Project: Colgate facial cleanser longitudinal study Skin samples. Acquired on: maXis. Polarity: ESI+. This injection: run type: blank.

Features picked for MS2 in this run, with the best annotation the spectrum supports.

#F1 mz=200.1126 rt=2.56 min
[75.0439=27% (C3H7O2+); 91.0406=100%; 92.0436=12%; 115.0790=11%; 185.1491=9%; 200.1109=10% (C6H18NO6+ precursor)]
-> The ion is C6H18NO6+.

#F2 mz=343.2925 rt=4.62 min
[164.0776=5%; 240.2325=100% (C15H30NO+); 241.2383=20%; 325.2822=4% (C19H37N2O2+ loss of H2O); 341.2264=6%]
-> The ion is C19H39N2O3+. Class: Carboxylic acids and derivatives.

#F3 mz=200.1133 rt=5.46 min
[75.0427=27% (C3H7O2+); 91.0381=100% (C3H7O3+); 95.0414=15%; 166.1077=10%; 181.1190=15%; 182.9624=13%; 183.9615=10%; 200.1111=10% (C6H18NO6+ precursor)]
-> C6H18NO6+; most likely C6H14O6 as [M+NH4]+. No structure assigned.

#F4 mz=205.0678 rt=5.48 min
[99.0056=100% (C2H4NaO3+); 117.0190=7% (C4H5O4+ loss of C2H9NaO2); 140.0288=5%; 144.1001=8%; 151.1126=5%; 157.0456=11% (C5H10NaO4+ loss of CH4O2); 164.9833=7%; 175.0207=47% (C4H8NaO6+ loss of C2H6); 188.1148=6%; 189.1178=8%; 205.0672=84% (C6H14NaO6+ precursor)]
-> C6H14NaO6+; most likely C6H14O6 as [M+Na]+. No structure assigned. This ion alone may not settle the call.

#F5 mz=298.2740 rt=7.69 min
[81.0731=15%; 97.1027=11%; 100.1170=14%; 124.1262=11%; 135.1130=10%; 160.1355=8%; 209.0762=7%; 215.1890=9%; 239.2383=25% (C16H31O+ loss of C2H5NO); 251.2041=7%; 257.2478=100% (C16H33O2+ loss of C2H3N); 258.2459=20%; 265.0652=15%; 275.2628=12%; 298.2739=9% (C18H36NO2+ precursor)]
-> The ion is C18H36NO2+.

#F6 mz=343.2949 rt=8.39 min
[134.9981=10%; 164.0813=9%; 183.1791=10%; 201.1201=7%; 240.2318=100% (C15H30NO+); 243.1977=7%; 271.2807=4%; 282.1447=7%; 282.2740=8%; 302.1640=12%; 302.1854=6%; 302.2238=7%; 307.2939=7%; 327.2173=11%; 332.2141=8%; 341.0508=10%; 341.2216=12%; 341.2604=15%]
-> The ion is C19H39N2O3+. Class: Carboxylic acids and derivatives.

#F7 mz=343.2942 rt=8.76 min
[107.0893=12%; 163.0687=10%; 194.1073=4%; 240.0484=9%; 240.2319=100% (C15H30NO+); 241.2380=11%; 243.1053=9%; 267.2704=8%; 274.9019=10%; 282.9821=7%; 296.9661=7%; 300.2833=6%; 312.8833=6%; 325.2098=4%; 325.2424=7%; 327.2012=8%; 341.2195=8%; 341.2571=5%; 341.3567=14%]
-> The ion is C19H39N2O3+. Class: Carboxylic acids and derivatives.
